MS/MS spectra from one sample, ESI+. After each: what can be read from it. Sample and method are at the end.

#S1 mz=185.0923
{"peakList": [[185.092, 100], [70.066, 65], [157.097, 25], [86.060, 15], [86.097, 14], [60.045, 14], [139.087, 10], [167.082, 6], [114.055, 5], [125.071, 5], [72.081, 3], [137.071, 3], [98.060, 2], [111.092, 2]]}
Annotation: Composition C8H13N2O3+; not identified further. Estimated probability 1.00. Observed at 56 s.
Chance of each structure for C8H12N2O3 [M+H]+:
  S,R,R-cyclo(Ala, OHPro), CC1N=C(O)C2CC(O)CN2C1=O, p=0.23
  O=C1NC(CO)C(=O)N2CCCC12, p=0.04
  not listed, p=0.73

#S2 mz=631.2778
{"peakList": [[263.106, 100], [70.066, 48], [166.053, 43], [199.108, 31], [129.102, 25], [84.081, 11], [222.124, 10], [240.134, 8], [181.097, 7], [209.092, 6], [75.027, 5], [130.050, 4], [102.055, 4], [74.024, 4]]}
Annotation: Peaks explained: 222.124 C11H16N3O2+, 199.108 C9H15N2O3+, 166.053 C5H12NO3S+, 129.102 C6H13N2O+, 84.081 C5H10N+, 70.066 C4H8N+. Composition C26H43N6O10S+; not identified further. Estimated probability 0.95. Observed at 56 s.

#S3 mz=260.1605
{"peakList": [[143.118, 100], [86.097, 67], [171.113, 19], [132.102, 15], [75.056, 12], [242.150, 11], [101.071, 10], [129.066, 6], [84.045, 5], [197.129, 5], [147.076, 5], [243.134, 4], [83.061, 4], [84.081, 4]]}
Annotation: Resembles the [M+H]+ spectrum of Gly-Ile (CCC(C)C(NC(=O)CN)C(=O)O, m/z 189.1234); the precursor differs by +C3H5NO. So [M+H]+ of C11H21N3O4. The link is tentative. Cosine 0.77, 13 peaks. Observed at 58 s.

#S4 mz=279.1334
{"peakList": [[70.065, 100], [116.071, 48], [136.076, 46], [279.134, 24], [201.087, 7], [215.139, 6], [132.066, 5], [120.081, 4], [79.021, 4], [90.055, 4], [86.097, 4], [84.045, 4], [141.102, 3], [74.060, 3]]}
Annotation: Main product ions: 136.076 C8H10NO+, 116.071 C5H10NO2+, 70.065 C4H8N+. Likely formula C14H18N2O4 ([M+H]+, ion C14H19N2O4+). Likely class: Carboxylic acids and derivatives. Estimated probability 1.00. Observed at 58 s.
Chance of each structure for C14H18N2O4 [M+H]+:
  tyrosyl-proline, NC(Cc1ccc(O)cc1)C(=O)N1CCCC1C(=O)O, p=0.30
  prolyltyrosine, O=C(O)C(Cc1ccc(O)cc1)NC(=O)C1CCCN1, p=0.12
  not listed, p=0.58

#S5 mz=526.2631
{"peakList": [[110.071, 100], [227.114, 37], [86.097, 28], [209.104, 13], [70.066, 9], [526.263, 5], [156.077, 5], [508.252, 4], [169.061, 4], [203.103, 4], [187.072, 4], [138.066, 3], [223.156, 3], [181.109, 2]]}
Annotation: Peaks explained: 227.114 C9H15N4O3+, 110.071 C5H8N3+. Likely formula C22H35N7O8 ([M+H]+, ion C22H36N7O8+). Likely class: Polypeptides. Estimated probability 1.00. Observed at 59 s.
Chance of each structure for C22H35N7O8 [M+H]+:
  CCC(C)C(NC(=O)CNC(=O)C(N)CCC(=O)O)C(=O)NC(Cc1cnc[nH]1)C(=O)NC(C)C(=O)O (in silico), p=0.14
  CC(C)CC(NC(=O)CNC(=O)C(N)CCC(=O)O)C(=O)NC(Cc1cnc[nH]1)C(=O)NC(C)C(=O)O, p=0.08
  not listed, p=0.78

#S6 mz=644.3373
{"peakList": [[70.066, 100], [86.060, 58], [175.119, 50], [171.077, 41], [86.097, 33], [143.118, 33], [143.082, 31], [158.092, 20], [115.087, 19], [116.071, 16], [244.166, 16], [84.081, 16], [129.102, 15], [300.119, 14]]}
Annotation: Main product ions: 175.119 C6H15N4O2+, 86.060 C4H8NO+, 70.066 C4H8N+. Likely formula C26H45N9O10 ([M+H]+, ion C26H46N9O10+). Likely class: Carboxylic acids and derivatives. Estimated probability 0.97. Observed at 60 s.

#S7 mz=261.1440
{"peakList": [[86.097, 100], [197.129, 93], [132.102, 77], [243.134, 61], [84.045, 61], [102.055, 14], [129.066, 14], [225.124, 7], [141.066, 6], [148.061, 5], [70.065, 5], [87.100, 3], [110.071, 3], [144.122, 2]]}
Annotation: Assigned ions: 197.129 C10H17N2O2+, 86.097 C5H12N+. Likely formula C11H20N2O5 ([M+H]+, ion C11H21N2O5+). Likely class: Carboxylic acids and derivatives. Estimated probability 0.98. Observed at 60 s.
Chance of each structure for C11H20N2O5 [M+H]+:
  glutamylisoleucine, CCC(C)C(NC(=O)C(N)CCC(=O)O)C(=O)O, p=0.43
  Glu-Leu, CC(C)CC(NC(=O)C(N)CCC(=O)O)C(=O)O, p=0.03
  gamma-Glu-Ile, CCC(C)C(NC(=O)CCC(N)C(=O)O)C(=O)O, p=0.03
  not listed, p=0.51

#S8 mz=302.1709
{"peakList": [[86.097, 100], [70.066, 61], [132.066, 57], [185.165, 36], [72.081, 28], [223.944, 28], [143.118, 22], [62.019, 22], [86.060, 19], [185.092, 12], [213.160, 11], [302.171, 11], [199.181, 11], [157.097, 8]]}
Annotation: Assigned ions: 86.097 C5H12N+, 70.066 C4H8N+. Likely formula C13H23N3O5 ([M+H]+, ion C13H24N3O5+). Estimated probability 0.99. Observed at 61 s.
Chance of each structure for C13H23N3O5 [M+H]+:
  Pro-Ser-Val, CC(C)C(NC(=O)C(CO)NC(=O)C1CCCN1)C(=O)O, p=0.11
  not listed, p=0.89

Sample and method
Source: Bacteroides thetaiotaomicron
Acquired on: Q Exactive
Preparation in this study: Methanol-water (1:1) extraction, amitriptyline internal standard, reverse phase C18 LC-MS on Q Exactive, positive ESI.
Extract: methanol-water (1:1)
Time: 0 h
Medium: diluted BHI
Treatment: none (BHI only)
Strain: VPI-5482
Method: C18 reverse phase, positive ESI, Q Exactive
Setting: anaerobic
Dose: 10 uL
Material: culture supernatant
Title: Bacteroides thetaiotaomicron
Tags: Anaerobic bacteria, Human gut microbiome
